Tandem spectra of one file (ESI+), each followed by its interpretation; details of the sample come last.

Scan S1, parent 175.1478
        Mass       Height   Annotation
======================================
     175.148          100 C13H19+ (precursor)
     147.117           15 C11H15+ (loss of C2H4)
     133.101           27 C10H13+ (loss of C3H6)
     119.086           25 C9H11+ (loss of C4H8)
     105.070           14 C8H9+ (loss of C5H10)
      95.086            9 C7H11+ (loss of C6H8)
      91.055           15 C7H7+ (loss of C6H12)
      81.071           12 C6H9+ (loss of C7H10)
      76.055            6
      75.916            7
      71.908            6
Annotation: Ion formula C13H19+; adduct and structure open. Confidence 1.00. Eluted at 2299 s.

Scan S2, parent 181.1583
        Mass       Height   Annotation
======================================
     181.158          100 C12H21O+ (precursor)
     163.148           78 C12H19+ (loss of H2O)
     139.111            4 C9H15O+ (loss of C3H6)
     135.117            8 C10H15+ (loss of C2H6O)
     125.096           10 C8H13O+ (loss of C4H8)
     123.117           10 C9H15+ (loss of C3H6O)
     121.101           23 C9H13+ (loss of C3H8O)
     111.081           11 C7H11O+ (loss of C5H10)
     109.101           16 C8H13+ (loss of C4H8O)
     107.086           32 C8H11+ (loss of C4H10O)
      99.081            3
      97.102           38 C7H13+ (loss of C5H8O)
      97.065           15 C6H9O+ (loss of C6H12)
      95.086           27 C7H11+ (loss of C5H10O)
      93.070           16 C7H9+ (loss of C5H12O)
      85.065            5 C5H9O+ (loss of C7H12)
      83.086           51 C6H11+ (loss of C6H10O)
      83.050            7 C5H7O+ (loss of C7H14)
      81.071           29      C6H9+
      79.055            8      C6H7+
      71.086            3     C5H11+
      71.050            7     C4H7O+
      69.071           33      C5H9+
      67.055           12      C5H7+
      57.071           10      C4H9+
      57.034            4     C3H5O+
      56.966            7
      55.055           35      C4H7+
Annotation: Ion formula C12H21O+; adduct and structure open. Class: Fatty Acyls. Confidence 0.99. Eluted at 2227 s.

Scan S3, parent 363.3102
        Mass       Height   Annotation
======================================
     363.310           43 C20H43O5+ (precursor)
     257.248            2  C16H33O2+
     195.123           22   C8H19O5+
     177.112            6
     151.097            4   C6H15O4+
     133.086           26
     107.071            8   C4H11O3+
      97.102            3     C7H13+
      89.060          100
      85.102           21     C6H13+
      83.086            2     C6H11+
      73.066            3     C4H9O+
      71.086           34     C5H11+
      69.071            2      C5H9+
      57.071           45      C4H9+
Annotation: C20H42O5, seen as [M+H]+. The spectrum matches 3,6,9,12-Tetraoxatetracosan-1-ol, CCCCCCCCCCCCOCCOCCOCCOCCO (MSI level 2). Branching and double-bond position are not determined by this spectrum. Eluted at 2352 s.

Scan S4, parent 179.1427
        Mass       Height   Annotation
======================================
     179.143          100 C12H19O+ (precursor)
     161.132           65 C12H17+ (loss of H2O)
     155.975            8
     135.117           19 C10H15+ (loss of C2H4O)
     133.101           14 C10H13+ (loss of C2H6O)
     123.117            7 C9H15+ (loss of C3H4O)
     121.101            8 C9H13+ (loss of C3H6O)
     119.086           20 C9H11+ (loss of C3H8O)
     109.102           14 C8H13+ (loss of C4H6O)
     107.086            7 C8H11+ (loss of C4H8O)
     105.071           10 C8H9+ (loss of C4H10O)
      97.065            5 C6H9O+ (loss of C6H10)
      95.086           66 C7H11+ (loss of C5H8O)
      93.070           15 C7H9+ (loss of C5H10O)
      81.071           81 C6H9+ (loss of C6H10O)
      79.055           11      C6H7+
      69.071            5      C5H9+
      67.055           41      C5H7+
      60.063            5
Annotation: Ion formula C12H19O+; adduct and structure open. Confidence 1.00. Eluted at 2296 s.

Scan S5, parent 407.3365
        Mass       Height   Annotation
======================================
     407.336           32 C22H47O6+ (precursor)
     257.247            4
     239.149           13
     177.112            8
     151.097            3   C6H15O4+
     133.086           33
     107.071            4
      97.102            3     C7H13+
      89.060          100
      87.045            2    C4H7O2+
      85.102           18     C6H13+
      83.086            2     C6H11+
      73.066            5     C4H9O+
      71.086           33     C5H11+
      69.071            3      C5H9+
      57.071           39      C4H9+
Annotation: [M+H]+, C22H46O6, CCCCCCCCCCCCOCCOCCOCCOCCOCCO, Laureth-5 [level 2] Chain, branch and double-bond positions are not determined. Eluted at 2349 s.

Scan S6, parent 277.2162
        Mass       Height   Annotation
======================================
     277.216          100 C18H29O2+ (precursor)
     259.206           10
     241.193            8
     161.132            8
     149.133           14    C11H17+
     148.991            5
     135.117           41    C10H15+
     133.101           16    C10H13+
     121.102           32     C9H13+
     119.086            9     C9H11+
     109.102           16     C8H13+
     107.086           28     C8H11+
     105.071           14      C8H9+
      95.086           29     C7H11+
      93.070           48      C7H9+
      91.055           14      C7H7+
      83.086           11     C6H11+
      81.071           30      C6H9+
      79.055           30      C6H7+
      69.071            6      C5H9+
      67.055           18      C5H7+
      57.034            5     C3H5O+
      55.055           15      C4H7+
Annotation: Ion formula C18H29O2+; adduct and structure open. Class: Fatty Acyls. Confidence 1.00. Eluted at 1411 s.

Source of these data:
Acquired on: Q Exactive
Run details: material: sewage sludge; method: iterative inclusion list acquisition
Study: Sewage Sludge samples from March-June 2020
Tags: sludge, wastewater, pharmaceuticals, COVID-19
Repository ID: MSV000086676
